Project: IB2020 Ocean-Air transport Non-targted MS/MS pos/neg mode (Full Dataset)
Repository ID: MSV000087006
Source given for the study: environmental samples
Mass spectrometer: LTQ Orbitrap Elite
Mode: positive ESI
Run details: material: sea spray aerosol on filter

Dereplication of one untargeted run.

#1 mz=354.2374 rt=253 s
strong (>30%): 209.1641 [C12H21N2O+] 210.1482 [C12H20NO2+]
medium (5-30%): 336.2269 [C18H30N3O3+ (loss of H2O)] 354.2375 [C18H32N3O4+ precursor] 228.1586 [C12H22NO3+] 337.2100 [C18H29N2O4+ (loss of NH3)] 100.1115 [C6H14N+] 226.1906 [C12H24N3O+] 139.0861 [C7H11N2O+] 223.1432 [C12H19N2O2+] 227.1747 [C12H23N2O2+]
weak (<5%): 114.0909 [C6H12NO+] 128.0700 127.0861
-> Composition C18H32N3O4+; not identified further.

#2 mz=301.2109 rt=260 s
strong (>30%): 142.1222 [C8H16NO+] 269.1852 [C14H25N2O3+ (loss of CH4O)]
medium (5-30%): 159.1487 [C8H19N2O+] 210.1483 [C12H20NO2+ (loss of C3H9NO2)] 228.1588 [C12H22NO3+ (loss of C3H7NO)] 100.1116 [C6H14N+] 301.2114 [C15H29N2O4+ precursor] 270.1886 143.1256
weak (<5%): 259.2009 129.0542 161.0804 163.0722 143.0697
-> Likely formula C15H28N2O4 ([M+H]+, ion C15H29N2O4+). Class: Fatty Acyls.
Ranked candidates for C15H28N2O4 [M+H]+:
- 0.06 CC(=O)NCCCCCCNC(=O)CCCCCC(=O)O (in silico)
- 0.06 COC(=O)CCCCC(=O)NCCCCCCNC(C)=O (in silico)
- 0.88 none of these

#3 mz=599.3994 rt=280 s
strong (>30%): 210.1480 [C12H20NO2+] 337.2107 [C18H29N2O4+] 228.1584 [C12H22NO3+] 355.2212 [C18H31N2O5+]
medium (5-30%): 336.2268 [C18H30N3O3+] 454.3257 [C24H44N3O5+] 436.3146 [C24H42N3O4+] 245.1850 [C12H25N2O3+] 581.3880 [C30H53N4O7+ (loss of H2O)] 354.2372 [C18H32N3O4+] 209.1639 [C12H21N2O+] 227.1746 [C12H23N2O2+] 471.3521 [C24H47N4O5+] 453.3413 [C24H45N4O4+]
-> Likely formula C30H54N4O8 ([M+H]+, ion C30H55N4O8+).
Ranked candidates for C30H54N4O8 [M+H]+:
- 0.10 O=C(O)CCCCC(=O)NCCCCCCNC(=O)CCCCC(=O)NCCCCCCNC(=O)CCCCC(=O)O (in silico)
- 0.90 none of these

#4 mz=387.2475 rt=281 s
strong (>30%): 210.1482 [C12H20NO2+]
medium (5-30%): 228.1588 [C12H22NO3+] 242.1744 [C13H24NO3+] 337.2112 [C18H29N2O4+ (loss of CH6O2)] 211.1516 369.2373 [C19H33N2O5+ (loss of H2O)] 227.1748 [C12H23N2O2+] 100.1116 [C6H14N+] 259.2008 [C13H27N2O3+]
weak (<5%): 245.1851 [C12H25N2O3+] 338.2143 229.1621 355.2216 243.1777
-> Likely formula C19H34N2O6 ([M+H]+, ion C19H35N2O6+).

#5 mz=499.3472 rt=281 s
strong (>30%): 210.1480 [C12H20NO2+] 256.1533 [C13H22NO4+] 337.2105 [C18H29N2O4+] 355.2580 [C19H35N2O4+] 224.1273 [C12H18NO3+]
medium (5-30%): 372.2841 [C19H38N3O4+] 244.2011 [C12H26N3O2+] 129.0904 [C7H13O2+] 228.1586 [C12H22NO3+] 227.1746 [C12H23N2O2+] 482.3204 [C25H44N3O6+ (loss of NH3)] 354.2376 [C18H32N3O4+] 114.0907 [C6H12NO+] 336.2268 [C18H30N3O3+]
-> Likely formula C25H46N4O6 ([M+H]+, ion C25H47N4O6+). Class: Fatty Acyls.

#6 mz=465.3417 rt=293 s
strong (>30%): 465.3413 [C25H45N4O4+ precursor]
medium (5-30%): 112.1115 [C7H14N+] 210.1480 [C12H20NO2+] 447.3309 [C25H43N4O3+ (loss of H2O)] 338.2792 [C19H36N3O2+] 238.1903 [C13H24N3O+] 337.2106 [C18H29N2O4+] 209.1641 [C12H21N2O+]
weak (<5%): 228.1583 [C12H22NO3+] 336.2269 [C18H30N3O3+] 239.1745 [C13H23N2O2+] 227.1743 [C12H23N2O2+] 446.3098 100.1116 [C6H14N+]
-> Composition C25H45N4O4+; not identified further.

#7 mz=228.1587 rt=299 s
strong (>30%): 210.1483 [C12H20NO2+ (loss of H2O)]
medium (5-30%): 228.1571 [C12H22NO3+ precursor] 210.1664 182.1532 [C11H20NO+ (loss of CH2O2)] 100.1115 [C6H14N+] 101.1148
-> Likely formula C12H21NO3 ([M+H]+, ion C12H22NO3+).

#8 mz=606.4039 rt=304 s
strong (>30%): 133.0853 [C6H13O3+] 89.0591 [C4H9O2+]
medium (5-30%): 177.1114 [C8H17O4+] 87.0434 [C4H7O2+] 147.1008 [C7H15O3+] 103.0746 [C5H11O2+] 117.0904 [C6H13O2+] 59.0487 [C3H7O+] 107.0697 [C4H11O3+] 131.0693 [C6H11O3+]
weak (<5%): 191.1270 175.0963 101.0593 129.0905
-> Likely formula C27H56O13 ([M+NH4]+, ion C27H60NO13+). Class: Organooxygen compounds.

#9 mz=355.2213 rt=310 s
strong (>30%): 210.1482 [C12H20NO2+]
medium (5-30%): 337.2111 [C18H29N2O4+ (loss of H2O)] 228.1587 [C12H22NO3+] 211.1515 128.0701 [C6H10NO2+] 227.1747 [C12H23N2O2+]
weak (<5%): 338.2141 182.1534 [C11H20NO+] 140.0702 [C7H10NO2+] 355.2210 [C18H31N2O5+ precursor] 100.1116 309.2161
-> Likely formula C18H30N2O5 ([M+H]+, ion C18H31N2O5+).

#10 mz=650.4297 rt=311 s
strong (>30%): 133.0853 [C6H13O3+] 89.0591 [C4H9O2+]
medium (5-30%): 177.1115 [C8H17O4+] 87.0434 [C4H7O2+] 117.0904 [C6H13O2+] 59.0494 [C3H7O+] 107.0697 [C4H11O3+] 103.0747 [C5H11O2+] 131.0697 [C6H11O3+] 147.1010 [C7H15O3+]
weak (<5%): 191.1269 129.0899 101.0590 175.0959
-> Likely formula C29H60O14 ([M+NH4]+, ion C29H64NO14+). Class: Organooxygen compounds.

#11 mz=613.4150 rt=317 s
strong (>30%): 210.1480 [C12H20NO2+] 337.2106 [C18H29N2O4+] 228.1585 [C12H22NO3+]
medium (5-30%): 242.1741 [C13H24NO3+] 369.2366 [C19H33N2O5+] 336.2267 [C18H30N3O3+] 355.2211 [C18H31N2O5+] 259.2005 [C13H27N2O3+] 454.3257 [C24H44N3O5+] 209.1640 [C12H21N2O+] 436.3154 [C24H42N3O4+] 227.1746 [C12H23N2O2+] 468.3412 [C25H46N3O5+] 245.1849 [C12H25N2O3+]
-> Likely formula C31H56N4O8 ([M+H]+, ion C31H57N4O8+). Class: Fatty Acyls.

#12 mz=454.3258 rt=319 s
strong (>30%): 454.3258 [C24H44N3O5+ precursor] 436.3152 [C24H42N3O4+ (loss of H2O)] 210.1482 [C12H20NO2+]
medium (5-30%): 336.2269 [C18H30N3O3+] 228.1586 [C12H22NO3+] 327.2628 [C18H35N2O3+] 437.3184 209.1642 [C12H21N2O+] 337.2078
weak (<5%): 211.1514 100.1115 [C6H14N+] 227.1748 [C12H23N2O2+] 328.2663 229.1620
-> Likely formula C24H43N3O5 ([M+H]+, ion C24H44N3O5+).

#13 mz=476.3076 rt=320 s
strong (>30%): 476.3079 [C24H43N3NaO5+ precursor]
weak (<5%): 114.0908 [C6H12NO+] 459.2859
-> Likely formula C24H43N3O5 ([M+Na]+, ion C24H43N3NaO5+). Another ion of the same compound would help confirm this.

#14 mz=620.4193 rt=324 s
strong (>30%): 89.0591 [C4H9O2+] 133.0853 [C6H13O3+]
medium (5-30%): 147.1009 [C7H15O3+] 103.0747 [C5H11O2+] 87.0435 [C4H7O2+] 177.1115 [C8H17O4+] 59.0496 [C3H7O+] 107.0697 [C4H11O3+] 101.0593 [C5H9O2+] 191.1269 [C9H19O4+]
weak (<5%): 131.0696 129.0905 73.0283 151.0958
-> Likely formula C28H58O13 ([M+NH4]+, ion C28H62NO13+). Class: Organooxygen compounds.

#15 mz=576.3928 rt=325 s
strong (>30%): 133.0853 [C6H13O3+] 89.0591 [C4H9O2+]
medium (5-30%): 177.1113 [C8H17O4+] 117.0904 [C6H13O2+] 59.0495 [C3H7O+] 158.1166 [C8H16NO2+] 87.0435 [C4H7O2+] 131.0696 [C6H11O3+] 107.0699 [C4H11O3+] 327.2006 [C14H31O8+] 147.1009 [C7H15O3+] 175.1326 [C9H19O3+] 103.0744 [C5H11O2+]
weak (<5%): 239.1481
-> Likely formula C26H54O12 ([M+NH4]+, ion C26H58NO12+). Class: Organooxygen compounds.
Ranked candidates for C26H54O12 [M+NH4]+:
- 0.21 COCCOCCOCCOCCOCCOCCOCCOCCOCCOCCOCCOC(C)C
- 0.09 CCCOCCOCCOCCOCCOCCOCCOCCOCCOCCOCCOCCOC
- 0.04 CCCOCCOCCOCCOCC(COCCOCCOCCOC)OCCOCCOCCOC
- 0.66 none of these

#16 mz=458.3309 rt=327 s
strong (>30%): 103.0747 [C5H11O2+] 89.0591 [C4H9O2+] 147.1009 [C7H15O3+] 133.0853 [C6H13O3+] 59.0494 [C3H7O+] 117.0905 [C6H13O2+]
medium (5-30%): 161.1167 [C8H17O3+] 101.0589 [C5H9O2+] 117.0536 [C5H9O3+] 115.0743 [C6H11O2+] 87.0435 [C4H7O2+] 210.1466 103.0381 [C4H7O3+] 175.1314 [C9H19O3+]
-> Likely formula C21H44O9 ([M+NH4]+, ion C21H48NO9+). Class: Organooxygen compounds.
Ranked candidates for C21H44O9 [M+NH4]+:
- 0.17 CCCCOCCOCCOCCOCCOCCOCCOCCOCCOC
- 0.83 none of these

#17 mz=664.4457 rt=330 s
strong (>30%): 89.0592 [C4H9O2+] 133.0854 [C6H13O3+]
medium (5-30%): 147.1016 [C7H15O3+] 103.0748 [C5H11O2+] 177.1116 [C8H17O4+] 87.0434 [C4H7O2+] 101.0594 [C5H9O2+] 107.0700 [C4H11O3+] 191.1279 [C9H19O4+] 156.1015 [C8H14NO2+] 59.0498 [C3H7O+] 129.0912 [C7H13O2+]
weak (<5%): 131.0698 330.9747
-> Likely formula C30H62O14 ([M+NH4]+, ion C30H66NO14+). Class: Organooxygen compounds.

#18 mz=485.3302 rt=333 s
strong (>30%): 83.0486 [C5H7O+] 127.0748 [C7H11O2+] 141.0905 [C8H13O2+]
medium (5-30%): 89.0592 [C4H9O2+] 101.0591 [C5H9O2+] 129.0905 [C7H13O2+] 87.0435 [C4H7O2+] 59.0487 [C3H7O+] 159.1008 [C8H15O3+] 81.0694 [C6H9+] 71.0487 [C4H7O+] 103.0748 [C5H11O2+] 147.1009 [C7H15O3+] 117.0905 [C6H13O2+]
-> Likely formula C23H48O10 ([M+H]+, ion C23H49O10+). Class: Organooxygen compounds.

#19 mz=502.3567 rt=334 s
strong (>30%): 89.0592 [C4H9O2+] 103.0748 [C5H11O2+] 147.1009 [C7H15O3+] 133.0854 [C6H13O3+]
medium (5-30%): 59.0498 [C3H7O+] 101.0593 [C5H9O2+] 191.1269 [C9H19O4+] 161.1169 [C8H17O3+] 115.0746 [C6H11O2+] 87.0434 [C4H7O2+] 117.0904 [C6H13O2+] 205.1421 [C10H21O4+] 107.0699 [C4H11O3+] 59.0467
-> Likely formula C23H48O10 ([M+NH4]+, ion C23H52NO10+). Class: Organooxygen compounds.

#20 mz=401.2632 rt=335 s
strong (>30%): 210.1481 [C12H20NO2+] 242.1743 [C13H24NO3+]
medium (5-30%): 228.1587 [C12H22NO3+] 259.2007 [C13H27N2O3+] 337.2110 [C18H29N2O4+ (loss of C2H8O2)] 369.2371 [C19H33N2O5+ (loss of CH4O)] 211.1515 100.1115 [C6H14N+] 227.1747 [C12H23N2O2+] 243.1775
weak (<5%): 338.2142 370.2406 401.2628 [C20H37N2O6+ precursor] 182.1533
-> Likely formula C20H36N2O6 ([M+H]+, ion C20H37N2O6+). Class: Fatty Acyls.
Ranked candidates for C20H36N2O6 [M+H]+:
- 0.24 COC(=O)CCCCC(=O)NCCCCCCNC(=O)CCCCC(=O)OC
- 0.03 O=C(O)CCCCCC(=O)NCCCCCCNC(=O)CCCCCC(=O)O
- 0.73 none of these

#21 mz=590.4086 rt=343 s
strong (>30%): 89.0591 [C4H9O2+] 133.0854 [C6H13O3+] 147.1009 [C7H15O3+] 103.0748 [C5H11O2+] 590.4169
medium (5-30%): 101.0592 [C5H9O2+] 59.0496 [C3H7O+] 191.1269 [C9H19O4+] 87.0438 [C4H7O2+] 177.1114 [C8H17O4+]
weak (<5%): 196.0172 197.8718 300.9319 96.0078
-> Likely formula C27H56O12 ([M+NH4]+, ion C27H60NO12+). Class: Organooxygen compounds.

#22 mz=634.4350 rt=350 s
strong (>30%): 89.0592 [C4H9O2+] 133.0854 [C6H13O3+] 147.1010 [C7H15O3+] 103.0748 [C5H11O2+]
medium (5-30%): 101.0592 [C5H9O2+] 87.0435 [C4H7O2+] 59.0497 [C3H7O+] 191.1271 [C9H19O4+] 107.0698 [C4H11O3+] 177.1115 [C8H17O4+]
weak (<5%): 161.1173 [C8H17O3+] 131.0700 [C6H11O3+] 117.0907 134.0887
-> Likely formula C29H60O13 ([M+NH4]+, ion C29H64NO13+). Class: Organooxygen compounds.

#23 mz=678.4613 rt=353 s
strong (>30%): 89.0592 [C4H9O2+] 133.0853 [C6H13O3+] 147.1008 [C7H15O3+] 103.0748 [C5H11O2+]
medium (5-30%): 87.0442 [C4H7O2+] 101.0598 [C5H9O2+] 59.0498 [C3H7O+] 177.1124 [C8H17O4+] 129.0912 [C7H13O2+] 107.0705 [C4H11O3+] 191.1273 [C9H19O4+]
weak (<5%): 143.1054 [C8H15O2+] 361.3553 117.0541
-> Likely formula C31H64O14 ([M+NH4]+, ion C31H68NO14+). Class: Organooxygen compounds.

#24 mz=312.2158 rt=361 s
strong (>30%): 294.2056 [C17H28NO3+ (loss of H2O)] 149.1321 [C11H17+]
medium (5-30%): 167.1426 [C11H19O+] 266.2108 [C16H28NO2+ (loss of CH2O2)] 184.1691 [C11H22NO+] 295.2089 312.2163 [C17H30NO4+ precursor]
weak (<5%): 276.1951 150.1354 250.2160 267.2141
-> Composition C17H30NO4+; not identified further.

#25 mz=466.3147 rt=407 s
strong (>30%): 355.2619 [C24H35O2+]
medium (5-30%): 373.2722 [C24H37O3+ (loss of C2H7NO3)] 337.2519 [C24H33O+]
weak (<5%): 213.1630 [C16H21+] 245.1541 76.0398 448.3043 290.2178
-> Composition C26H44NO6+; not identified further. Class: Steroids and steroid derivatives.

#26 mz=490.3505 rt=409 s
strong (>30%): 430.3296 [C27H44NO3+ (loss of C2H4O2)] 490.3525 [C29H48NO5+ precursor]
medium (5-30%): 383.2925 [C26H39O2+] 273.2203 [C19H29O+] 412.3194 [C27H42NO2+ (loss of C2H6O3)] 472.3431 255.2104 [C19H27+]
-> Composition C29H48NO5+; not identified further. Class: Steroids and steroid derivatives.

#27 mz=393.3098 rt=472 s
strong (>30%): 393.3098 [C23H41N2O3+ precursor] 375.2994 [C23H39N2O2+ (loss of H2O)]
medium (5-30%): 266.2471 [C17H32NO+] 376.3026
weak (<5%): 357.2888 [C23H37N2O+ (loss of 2 H2O)] 267.2503 231.2101
-> Composition C23H41N2O3+; not identified further.

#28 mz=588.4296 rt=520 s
strong (>30%): 89.0592 [C4H9O2+] 133.0854 [C6H13O3+]
medium (5-30%): 71.0851 [C5H11+] 177.1117 [C8H17O4+] 117.0907 [C6H13O2+] 107.0694 [C4H11O3+] 87.0436 [C4H7O2+] 131.0693 [C6H11O3+] 73.0646 [C4H9O+] 157.1578 [C10H21O+] 570.3571
weak (<5%): 57.0703 [C4H9+] 201.1844 [C12H25O2+] 245.2097 [C14H29O3+]
-> Likely formula C28H58O11 ([M+NH4]+, ion C28H62NO11+). Class: Organooxygen compounds.
Ranked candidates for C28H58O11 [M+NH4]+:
- 0.50 CCCCCCCCOCCOCCOCCOCCOCCOCCOCCOCCOCCOCCO
- 0.06 CCCCC(CC)COCCOCCOCCOCCOCCOCCOCCOCCOCCOCCO
- 0.44 none of these

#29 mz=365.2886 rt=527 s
strong (>30%): 59.0499 [C3H7O+] 193.1218 [C12H17O2+] 365.2917 [C19H41O6+ precursor] 59.0468 173.1530 [C10H21O2+] 117.0905 [C6H13O2+]
medium (5-30%): 115.1113 [C7H15O+] 347.1999 109.1008 [C8H13+] 95.0850 [C7H11+] 121.1008 [C9H13+] 347.2631 329.2480 123.1165 [C9H15+]
-> Likely formula C19H40O6 ([M+H]+, ion C19H41O6+). Class: Organooxygen compounds.
Ranked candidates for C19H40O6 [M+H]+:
- 0.11 5,8,11,14-tetramethyl-4,7,10,13,16-pentaoxaicosan-2-ol, CCCCOCC(C)OCC(C)OCC(C)OCC(C)OCC(C)O
- 0.10 CCCCOC(C)COC(C)COC(C)COC(C)COC(C)CO
- 0.05 CC(C)COC(C)COC(C)COC(C)COC(C)COC(C)CO
- 0.74 none of these

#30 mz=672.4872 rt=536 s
strong (>30%): 115.0748 [C6H11O2+]
medium (5-30%): 117.0905 [C6H13O2+] 59.0495 [C3H7O+] 97.0642 [C6H9O+] 175.1317 [C9H19O3+]
weak (<5%): 59.0465 69.0699 99.0801 87.0436 233.1739 101.0952 57.0341 75.0440 182.8379
-> Likely formula C33H66O12 ([M+NH4]+, ion C33H70NO12+).

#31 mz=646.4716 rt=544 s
strong (>30%): 89.0591 [C4H9O2+] 133.0853 [C6H13O3+]
medium (5-30%): 177.1113 [C8H17O4+] 71.0850 [C5H11+] 85.1005 [C6H13+] 87.0437 [C4H7O2+] 117.0904 [C6H13O2+] 107.0697 [C4H11O3+] 131.0698 [C6H11O3+] 73.0647 [C4H9O+]
weak (<5%): 127.1468 [C9H19+] 135.1003 175.0952 57.0702
-> Likely formula C31H64O12 ([M+NH4]+, ion C31H68NO12+). Class: Organooxygen compounds.
Ranked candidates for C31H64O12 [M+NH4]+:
- 0.45 CCCCCCCCCOCCOCCOCCOCCOCCOCCOCCOCCOCCOCCOCCO
- 0.55 none of these

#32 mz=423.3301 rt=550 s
strong (>30%): 59.0487 [C3H7O+] 89.0591 [C4H9O2+] 173.1529 [C10H21O2+] 133.0852 [C6H13O3+] 117.0903 [C6H13O2+]
medium (5-30%): 115.1109 [C7H15O+] 85.1007 [C6H13+] 57.0701 [C4H9+] 71.0851 [C5H11+] 423.3335 [C22H47O7+ precursor]
weak (<5%): 405.2766 81.0693 [C6H9+] 99.0794 [C6H11O+] 177.1108 [C8H17O4+]
-> Likely formula C22H46O7 ([M+H]+, ion C22H47O7+). Class: Organooxygen compounds.

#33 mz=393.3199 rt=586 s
strong (>30%): 89.0592 133.0855 71.0859 [C5H11+] 393.3246
medium (5-30%): 109.1006 [C8H13+] 375.2347 375.2746 239.1475 [C10H23O6+] 123.1164 [C9H15+] 57.0707 95.0850 [C7H11+] 357.2802 85.1007 [C6H13+] 135.1166 [C10H15+]
-> Likely formula C21H44O6 ([M+H]+, ion C21H45O6+). Class: Organooxygen compounds.
Ranked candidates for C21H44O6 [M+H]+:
- 0.43 2-[2-[2-[2-(2-undecoxyethoxy)ethoxy]ethoxy]ethoxy]ethanol, CCCCCCCCCCCOCCOCCOCCOCCOCCO
- 0.03 CCCCCCCC(C)CCOCCOCCOCCOCCOCCO
- 0.03 CCCCCCC(C)CCCOCCOCCOCCOCCOCCO
- 0.51 none of these

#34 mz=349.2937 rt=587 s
strong (>30%): 71.0850 [C5H11+] 57.0695 [C4H9+] 59.0487 [C3H7O+]
medium (5-30%): 89.0591 117.0904 [C6H13O2+] 133.0853 97.1006 [C7H13+] 85.1006 [C6H13+] 151.0987 195.1282 113.1319 [C8H17+] 103.0748 [C5H11O2+]
weak (<5%): 72.0883 83.0851 [C6H11+]
-> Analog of 3,6,9,12-Tetraoxatetracosan-1-ol (CCCCCCCCCCCCOCCOCCOCCOCCO); mass difference -14.0157, -CH2. So [M+H]+ of C19H40O5. Treat the relationship as a lead only.

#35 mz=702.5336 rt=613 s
strong (>30%): 71.0859 [C5H11+] 89.0592 [C4H9O2+] 133.0854 [C6H13O3+] 117.0905 [C6H13O2+]
medium (5-30%): 59.0498 [C3H7O+] 57.0706 [C4H9+] 177.1117 [C8H17O4+] 113.1321 [C8H17+] 97.1007 [C7H13+] 283.1745 [C12H27O7+] 57.0678 59.0467 87.0436 [C4H7O2+] 171.1734 [C11H23O+]
-> Likely formula C35H72O12 ([M+NH4]+, ion C35H76NO12+). Class: Organooxygen compounds.
Ranked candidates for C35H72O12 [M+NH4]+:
- 0.13 CCCCCCCCOCC(C)OCC(C)OCC(C)OCC(C)OCC(C)OCCOCCOCCOCCOCCOCCO (in silico)
- 0.07 CCCCCCCCCCCCCOCCOCCOCCOCCOCCOCCOCCOCCOCCOCCOCCO
- 0.80 none of these

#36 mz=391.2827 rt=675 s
strong (>30%): 149.0227 [C8H5O3+] 89.0591
medium (5-30%): 95.0849 [C7H11+] 109.1006 [C8H13+] 81.0694 [C6H9+] 133.0855 123.1161 [C9H15+] 71.0858 [C5H11+] 149.1321 [C11H17+] 137.1324 [C10H17+] 373.3139 85.1004 [C6H13+] 107.0852 [C8H11+] 163.1474 [C12H19+]
-> Likely formula C24H38O4 ([M+H]+, ion C24H39O4+).
Ranked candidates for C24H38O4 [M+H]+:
- 0.05 CC(=O)OCC=C(CCC1(C)C(C)CCC2(C)C(C)=CCCC21)COC(C)=O
- 0.04 CC(=O)OCC1(C)CCCC2(C)C1CCC13CCC(C)(CCC21)C3OC(C)=O
- 0.03 CC(=O)OCC1CC23CCC1CC2C1(C)CCCC(C)(COC(C)=O)C1CC3
- 0.88 none of these
